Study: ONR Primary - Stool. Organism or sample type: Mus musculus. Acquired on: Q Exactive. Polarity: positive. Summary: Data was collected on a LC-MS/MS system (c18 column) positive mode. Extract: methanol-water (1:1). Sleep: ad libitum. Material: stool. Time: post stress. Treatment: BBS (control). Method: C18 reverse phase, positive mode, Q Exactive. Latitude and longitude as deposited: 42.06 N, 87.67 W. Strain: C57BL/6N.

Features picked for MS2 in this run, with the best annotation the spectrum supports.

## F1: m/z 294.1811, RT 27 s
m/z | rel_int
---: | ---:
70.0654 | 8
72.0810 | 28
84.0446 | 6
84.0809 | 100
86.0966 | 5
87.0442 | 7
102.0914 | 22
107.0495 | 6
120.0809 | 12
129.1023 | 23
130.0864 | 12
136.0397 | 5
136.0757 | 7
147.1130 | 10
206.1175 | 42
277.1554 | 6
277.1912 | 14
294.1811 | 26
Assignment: Composition C15H24N3O3+; not identified further. Likely class: Carboxylic acids and derivatives.
Annotated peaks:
70.0654 C4H8N+
72.0810 C4H10N+
84.0446 C4H6NO+
84.0809 C5H10N+
86.0966 C5H12N+
87.0442 C4H7O2+
102.0914 C5H12NO+ (C10H12N2O2 lost)
107.0495 C7H7O+ (C8H17N3O2 lost)
120.0809 C8H10N+ (C7H14N2O3 lost)
129.1023 C6H13N2O+ (C9H11NO2 lost)
130.0864 C6H12NO2+ (C9H12N2O lost)
136.0397 C7H6NO2+ (C8H18N2O lost)
136.0757 C8H10NO+ (C7H14N2O2 lost)
147.1130 C6H15N2O2+ (C9H9NO lost)
206.1175 C12H16NO2+ (C3H8N2O lost)
277.1554 C15H21N2O3+ (NH3 lost)
294.1811 C15H24N3O3+ precursor

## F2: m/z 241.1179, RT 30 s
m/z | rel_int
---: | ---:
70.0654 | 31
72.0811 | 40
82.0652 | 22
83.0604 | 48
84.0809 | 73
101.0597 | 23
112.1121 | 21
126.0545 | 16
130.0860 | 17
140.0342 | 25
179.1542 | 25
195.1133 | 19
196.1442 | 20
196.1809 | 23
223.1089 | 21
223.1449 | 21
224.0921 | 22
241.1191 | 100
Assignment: Likely formula C11H16N2O4 ([M+H]+, ion C11H17N2O4+).
Annotated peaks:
70.0654 C4H8N+ (C7H9NO4 lost)
72.0811 C4H10N+ (C7H7NO4 lost)
82.0652 C5H8N+ (C6H9NO4 lost)
83.0604 C4H7N2+ (C7H10O4 lost)
84.0809 C5H10N+ (C6H7NO4 lost)
101.0597 C5H9O2+ (C6H8N2O2 lost)
112.1121 C7H14N+ (C4H3NO4 lost)
126.0545 C6H8NO2+ (C5H9NO2 lost)
130.0860 C6H12NO2+ (C5H5NO2 lost)
140.0342 C6H6NO3+ (C5H11NO lost)
195.1133 C10H15N2O2+ (CH2O2 lost)
224.0921 C11H14NO4+ (NH3 lost)
241.1191 C11H17N2O4+ precursor

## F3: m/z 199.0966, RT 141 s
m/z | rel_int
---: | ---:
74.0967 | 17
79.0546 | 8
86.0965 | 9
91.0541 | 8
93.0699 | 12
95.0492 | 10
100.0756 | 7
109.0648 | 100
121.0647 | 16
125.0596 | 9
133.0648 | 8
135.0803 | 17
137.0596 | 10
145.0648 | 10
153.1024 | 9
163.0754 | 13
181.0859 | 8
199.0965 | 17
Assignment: Composition C10H15O4+; not identified further.
Possible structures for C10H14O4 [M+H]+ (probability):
2-(hydroxymethyl)-5-(5-methylfuran-2-yl)oxolan-3-ol, Cc1ccc(C2CC(O)C(CO)O2)o1 (22%)
not listed (78%)
Annotated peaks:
79.0546 C6H7+ (C4H8O4 lost)
91.0541 C7H7+ (C3H8O4 lost)
93.0699 C7H9+ (C3H6O4 lost)
95.0492 C6H7O+ (C4H8O3 lost)
109.0648 C7H9O+ (C3H6O3 lost)
121.0647 C8H9O+ (C2H6O3 lost)
125.0596 C7H9O2+ (C3H6O2 lost)
133.0648 C9H9O+ (CH6O3 lost)
135.0803 C9H11O+ (CH2O2 + H2O lost)
137.0596 C8H9O2+ (C2H6O2 lost)
145.0648 C10H9O+ (3 H2O lost)
163.0754 C10H11O2+ (2 H2O lost)
181.0859 C10H13O3+ (H2O lost)
199.0965 C10H15O4+ precursor

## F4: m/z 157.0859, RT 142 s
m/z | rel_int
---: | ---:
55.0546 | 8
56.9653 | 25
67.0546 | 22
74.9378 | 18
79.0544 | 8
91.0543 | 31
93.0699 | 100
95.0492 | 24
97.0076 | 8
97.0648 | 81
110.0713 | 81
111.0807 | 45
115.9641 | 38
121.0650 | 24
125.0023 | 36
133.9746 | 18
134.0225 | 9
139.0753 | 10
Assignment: Composition C8H13O3+; not identified further.
Possible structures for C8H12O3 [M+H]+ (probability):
Leptosphaerone C, CC1=CC(=O)C(C)(O)C(O)C1 (7%)
4-hydroxy-4-methyl-6-oxabicyclo[3.2.1]octan-7-one, CC1(O)CCC2CC1OC2=O (4%)
not listed (89%)
Annotated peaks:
55.0546 C4H7+ (C4H6O3 lost)
67.0546 C5H7+ (C3H6O3 lost)
79.0544 C6H7+ (C2H6O3 lost)
91.0543 C7H7+ (CH6O3 lost)
93.0699 C7H9+ (CH2O2 + H2O lost)
95.0492 C6H7O+ (C2H6O2 lost)
97.0648 C6H9O+ (C2H4O2 lost)
111.0807 C7H11O+ (CH2O2 lost)
121.0650 C8H9O+ (2 H2O lost)
139.0753 C8H11O2+ (H2O lost)

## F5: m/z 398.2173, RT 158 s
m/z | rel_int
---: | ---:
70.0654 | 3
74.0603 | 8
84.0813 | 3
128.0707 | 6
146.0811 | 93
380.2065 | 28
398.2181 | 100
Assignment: Ion formula probably C20H32NO7+. Another ion of the same compound would help confirm this.
Annotated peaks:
74.0603 C3H8NO+
128.0707 C6H10NO2+
146.0811 C6H12NO3+
380.2065 C20H30NO6+ (H2O lost)
398.2181 C20H32NO7+ precursor

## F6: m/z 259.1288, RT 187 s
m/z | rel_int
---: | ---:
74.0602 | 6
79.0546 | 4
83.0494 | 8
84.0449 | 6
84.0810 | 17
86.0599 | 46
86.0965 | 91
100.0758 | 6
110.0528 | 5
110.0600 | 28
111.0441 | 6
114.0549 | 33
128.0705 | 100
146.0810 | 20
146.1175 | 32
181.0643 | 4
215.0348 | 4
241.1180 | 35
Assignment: Composition C11H19N2O5+; not identified further.
Annotated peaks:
74.0602 C3H8NO+ (C8H11NO4 lost)
79.0546 C6H7+ (C5H12N2O5 lost)
83.0494 C5H7O+ (C6H12N2O4 lost)
84.0449 C4H6NO+ (C7H13NO4 lost)
84.0810 C5H10N+ (C6H9NO5 lost)
86.0599 C4H8NO+ (C7H11NO4 lost)
86.0965 C5H12N+ (C6H7NO5 lost)
100.0758 C5H10NO+ (C6H9NO4 lost)
110.0600 C6H8NO+ (C5H11NO4 lost)
111.0441 C6H7O2+ (C5H12N2O3 lost)
114.0549 C5H8NO2+ (C6H11NO3 lost)
128.0705 C6H10NO2+ (C5H9NO3 lost)
146.0810 C6H12NO3+ (C5H7NO2 lost)
146.1175 C7H16NO2+ (C4H3NO3 lost)
241.1180 C11H17N2O4+ (H2O lost)

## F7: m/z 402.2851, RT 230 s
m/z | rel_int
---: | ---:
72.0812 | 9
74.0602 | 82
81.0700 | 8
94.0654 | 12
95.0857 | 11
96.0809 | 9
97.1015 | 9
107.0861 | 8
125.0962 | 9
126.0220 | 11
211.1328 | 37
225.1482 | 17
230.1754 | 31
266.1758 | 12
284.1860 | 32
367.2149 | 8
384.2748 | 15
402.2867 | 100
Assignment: Ion formula probably C21H40NO6+.
Annotated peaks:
72.0812 C4H10N+
74.0602 C3H8NO+
81.0700 C6H9+
94.0654 C6H8N+
95.0857 C7H11+
96.0809 C6H10N+
97.1015 C7H13+
107.0861 C8H11+
125.0962 C8H13O+
211.1328 C12H19O3+ (C9H21NO3 lost)
225.1482 C13H21O3+ (C8H19NO3 lost)
230.1754 C12H24NO3+ (C9H16O3 lost)
284.1860 C15H26NO4+ (C6H14O2 lost)
384.2748 C21H38NO5+ (H2O lost)
402.2867 C21H40NO6+ precursor

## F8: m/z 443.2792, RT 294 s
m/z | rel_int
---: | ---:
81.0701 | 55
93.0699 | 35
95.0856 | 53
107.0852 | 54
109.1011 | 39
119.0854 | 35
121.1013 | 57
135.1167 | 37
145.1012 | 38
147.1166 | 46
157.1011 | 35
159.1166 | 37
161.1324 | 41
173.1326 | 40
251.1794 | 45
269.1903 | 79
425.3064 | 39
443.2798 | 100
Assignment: Composition C27H39O5+; not identified further.
Annotated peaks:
81.0701 C6H9+
93.0699 C7H9+
95.0856 C7H11+
107.0852 C8H11+
109.1011 C8H13+
119.0854 C9H11+
121.1013 C9H13+
135.1167 C10H15+
145.1012 C11H13+
147.1166 C11H15+
157.1011 C12H13+
159.1166 C12H15+
161.1324 C12H17+
173.1326 C13H17+
251.1794 C19H23+ (C8H16O5 lost)
269.1903 C19H25O+ (C8H14O4 lost)
443.2798 C27H39O5+ precursor

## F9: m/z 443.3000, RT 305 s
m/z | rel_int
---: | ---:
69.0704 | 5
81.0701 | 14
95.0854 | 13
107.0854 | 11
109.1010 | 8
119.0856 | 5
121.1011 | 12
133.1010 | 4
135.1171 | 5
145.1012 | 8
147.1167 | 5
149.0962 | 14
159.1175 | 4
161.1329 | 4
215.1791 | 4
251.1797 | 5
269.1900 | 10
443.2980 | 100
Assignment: Level 4: C24H42O7 | [M+H]+.
Annotated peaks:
69.0704 C5H9+
81.0701 C6H9+
95.0854 C7H11+
107.0854 C8H11+
109.1010 C8H13+
119.0856 C9H11+
121.1011 C9H13+
133.1010 C10H13+
135.1171 C10H15+
145.1012 C11H13+
147.1167 C11H15+
149.0962 C10H13O+
159.1175 C12H15+
161.1329 C12H17+
215.1791 C16H23+
443.2980 C24H43O7+ precursor

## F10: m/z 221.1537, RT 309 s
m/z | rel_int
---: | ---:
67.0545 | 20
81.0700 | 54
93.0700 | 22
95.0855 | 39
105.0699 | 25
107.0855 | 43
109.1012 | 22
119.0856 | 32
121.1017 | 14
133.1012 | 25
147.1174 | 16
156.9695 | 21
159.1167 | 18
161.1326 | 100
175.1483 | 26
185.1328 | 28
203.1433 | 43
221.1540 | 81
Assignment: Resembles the [M+H-H2O]+ spectrum of 1-methyl-4-(6-methylhept-5-en-2-yl)-2,3-dioxabicyclo[2.2.2]oct-5-ene (CC(C)=CCCC(C)C12C=CC(C)(CC1)OO2, m/z 219.1743); the precursor differs by +O -CH2. Ion formula C14H21O2+. The formula is firmer than the structure.
Annotated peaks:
67.0545 C5H7+ (C9H14O2 lost)
81.0700 C6H9+ (C8H12O2 lost)
93.0700 C7H9+ (C7H12O2 lost)
95.0855 C7H11+ (C7H10O2 lost)
105.0699 C8H9+ (C6H12O2 lost)
107.0855 C8H11+ (C6H10O2 lost)
109.1012 C8H13+ (C6H8O2 lost)
119.0856 C9H11+ (C5H10O2 lost)
121.1017 C9H13+ (C5H8O2 lost)
133.1012 C10H13+ (C4H8O2 lost)
147.1174 C11H15+ (C3H6O2 lost)
159.1167 C12H15+ (C2H6O2 lost)
161.1326 C12H17+ (C2H4O2 lost)
175.1483 C13H19+ (CH2O2 lost)
203.1433 C14H19O+ (H2O lost)
221.1540 C14H21O2+ precursor

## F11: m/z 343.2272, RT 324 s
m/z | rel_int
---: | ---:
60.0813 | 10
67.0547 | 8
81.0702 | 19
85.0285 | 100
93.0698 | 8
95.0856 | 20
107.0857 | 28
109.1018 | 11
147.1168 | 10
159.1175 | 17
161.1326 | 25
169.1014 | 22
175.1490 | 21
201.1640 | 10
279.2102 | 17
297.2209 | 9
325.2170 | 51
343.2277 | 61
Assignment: Composition C22H31O3+; not identified further.
Annotated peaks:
67.0547 C5H7+
81.0702 C6H9+
85.0285 C4H5O2+
93.0698 C7H9+
95.0856 C7H11+
107.0857 C8H11+
109.1018 C8H13+
147.1168 C11H15+ (C11H16O3 lost)
159.1175 C12H15+ (C10H16O3 lost)
161.1326 C12H17+ (C10H14O3 lost)
169.1014 C13H13+ (C9H18O3 lost)
175.1490 C13H19+ (C9H12O3 lost)
201.1640 C15H21+ (C7H10O3 lost)
279.2102 C21H27+ (CH2O2 + H2O lost)
297.2209 C21H29O+ (CH2O2 lost)
325.2170 C22H29O2+ (H2O lost)
343.2277 C22H31O3+ precursor

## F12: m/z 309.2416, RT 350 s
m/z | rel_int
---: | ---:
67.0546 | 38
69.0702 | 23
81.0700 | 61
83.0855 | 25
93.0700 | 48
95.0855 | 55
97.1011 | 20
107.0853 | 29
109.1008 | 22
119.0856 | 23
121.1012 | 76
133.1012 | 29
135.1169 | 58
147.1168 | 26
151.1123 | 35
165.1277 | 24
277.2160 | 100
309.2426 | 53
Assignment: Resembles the [M+H]+ spectrum of FA 18:3;O (m/z 295.2268); the precursor differs by +CH2. Formula C19H32O3, [M+H]+. Probably one more CH2 (methylated form or homolog); the site is not known. Treat the relationship as a lead only.
Annotated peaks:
67.0546 C5H7+
69.0702 C5H9+
81.0700 C6H9+
83.0855 C6H11+
93.0700 C7H9+
95.0855 C7H11+
97.1011 C7H13+
107.0853 C8H11+
109.1008 C8H13+
119.0856 C9H11+ (C10H22O3 lost)
121.1012 C9H13+ (C10H20O3 lost)
133.1012 C10H13+ (C9H20O3 lost)
135.1169 C10H15+ (C9H18O3 lost)
147.1168 C11H15+ (C8H18O3 lost)
151.1123 C10H15O+ (C9H18O2 lost)
165.1277 C11H17O+ (C8H16O2 lost)
277.2160 C18H29O2+ (CH4O lost)
309.2426 C19H33O3+ precursor

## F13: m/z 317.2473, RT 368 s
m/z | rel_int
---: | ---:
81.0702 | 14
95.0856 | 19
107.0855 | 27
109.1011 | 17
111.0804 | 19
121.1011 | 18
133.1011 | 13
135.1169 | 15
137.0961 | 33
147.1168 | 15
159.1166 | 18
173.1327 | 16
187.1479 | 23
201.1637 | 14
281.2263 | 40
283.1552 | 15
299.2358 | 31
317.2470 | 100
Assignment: Likely formula C21H32O2 ([M+H]+, ion C21H33O2+). Likely class: Steroids and steroid derivatives.
Possible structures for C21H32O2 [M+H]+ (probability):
5beta-pregnan-3,20-dione, CC(=O)C1CCC2C3CCC4CC(=O)CCC4(C)C3CCC12C (31%)
CC1=C2CC(O)CCC2(C)C2CCC3(C)C(=O)C(C)CC3C2C1 (11%)
CC1=C2CCC3C(CCC4(C)C3CCC4(C)O)C2(C)CCC1=O (5%)
Aglawone, CC=C1C(=O)CC2C3CCC4CC(O)CCC4(C)C3CCC12C (4%)
CC(=O)C1(C)CCC2C3CCC4CC(O)CCC45C(CC21C)C35 (4%)
not listed (45%)
Annotated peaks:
81.0702 C6H9+
95.0856 C7H11+
107.0855 C8H11+
109.1011 C8H13+
111.0804 C7H11O+
121.1011 C9H13+ (C12H20O2 lost)
133.1011 C10H13+ (C11H20O2 lost)
135.1169 C10H15+ (C11H18O2 lost)
137.0961 C9H13O+ (C12H20O lost)
147.1168 C11H15+ (C10H18O2 lost)
159.1166 C12H15+ (C9H18O2 lost)
173.1327 C13H17+ (C8H16O2 lost)
187.1479 C14H19+ (C7H14O2 lost)
201.1637 C15H21+ (C6H12O2 lost)
281.2263 C21H29+ (2 H2O lost)
299.2358 C21H31O+ (H2O lost)
317.2470 C21H33O2+ precursor

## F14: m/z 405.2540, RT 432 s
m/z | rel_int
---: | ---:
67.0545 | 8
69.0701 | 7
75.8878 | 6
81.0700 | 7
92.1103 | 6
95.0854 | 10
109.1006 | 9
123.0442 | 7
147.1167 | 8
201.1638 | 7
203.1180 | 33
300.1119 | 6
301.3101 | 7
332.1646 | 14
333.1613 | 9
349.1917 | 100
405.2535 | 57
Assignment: Composition C26H33N2O2+; not identified further.
Annotated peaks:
67.0545 C5H7+
69.0701 C5H9+
81.0700 C6H9+
95.0854 C7H11+
109.1006 C8H13+
123.0442 C7H7O2+
147.1167 C11H15+
201.1638 C15H21+
203.1180 C12H15N2O+
332.1646 C22H22NO2+ (C4H11N lost)
333.1613 C21H21N2O2+ (C5H12 lost)
349.1917 C22H25N2O2+ (C4H8 lost)
405.2535 C26H33N2O2+ precursor

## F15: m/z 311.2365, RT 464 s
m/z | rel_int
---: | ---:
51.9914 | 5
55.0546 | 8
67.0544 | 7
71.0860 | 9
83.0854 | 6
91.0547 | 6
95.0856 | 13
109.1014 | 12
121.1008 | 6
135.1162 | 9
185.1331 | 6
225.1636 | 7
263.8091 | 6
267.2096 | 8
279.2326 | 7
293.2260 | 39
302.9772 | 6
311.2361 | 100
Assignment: Composition C22H31O+; not identified further.
Annotated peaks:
55.0546 C4H7+
67.0544 C5H7+
71.0860 C5H11+
83.0854 C6H11+
91.0547 C7H7+
95.0856 C7H11+
109.1014 C8H13+
121.1008 C9H13+ (C13H18O lost)
135.1162 C10H15+ (C12H16O lost)
185.1331 C14H17+ (C8H14O lost)
225.1636 C17H21+ (C5H10O lost)
267.2096 C20H27+ (C2H4O lost)
293.2260 C22H29+ (H2O lost)
311.2361 C22H31O+ precursor

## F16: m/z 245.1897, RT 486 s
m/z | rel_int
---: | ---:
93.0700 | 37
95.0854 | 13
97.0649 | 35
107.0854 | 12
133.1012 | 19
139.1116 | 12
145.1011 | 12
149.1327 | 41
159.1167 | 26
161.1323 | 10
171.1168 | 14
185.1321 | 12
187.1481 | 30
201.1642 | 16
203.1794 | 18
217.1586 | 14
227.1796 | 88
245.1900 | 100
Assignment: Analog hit: Dehydroepiandrosterone | CC12CCC3C(CC=C4CC(O)CCC43C)C1CCC2=O | [M+H-H2O]+ | delta -26.0157 | -C2H2. Ion formula C17H25O+. The scaffold is a hypothesis.
Annotated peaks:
93.0700 C7H9+ (C10H16O lost)
95.0854 C7H11+ (C10H14O lost)
97.0649 C6H9O+ (C11H16 lost)
107.0854 C8H11+ (C9H14O lost)
133.1012 C10H13+ (C7H12O lost)
145.1011 C11H13+ (C6H12O lost)
149.1327 C11H17+ (C6H8O lost)
159.1167 C12H15+ (C5H10O lost)
161.1323 C12H17+ (C5H8O lost)
171.1168 C13H15+ (C4H10O lost)
185.1321 C14H17+ (C3H8O lost)
187.1481 C14H19+ (C3H6O lost)
201.1642 C15H21+ (C2H4O lost)
203.1794 C15H23+ (C2H2O lost)
227.1796 C17H23+ (H2O lost)
245.1900 C17H25O+ precursor
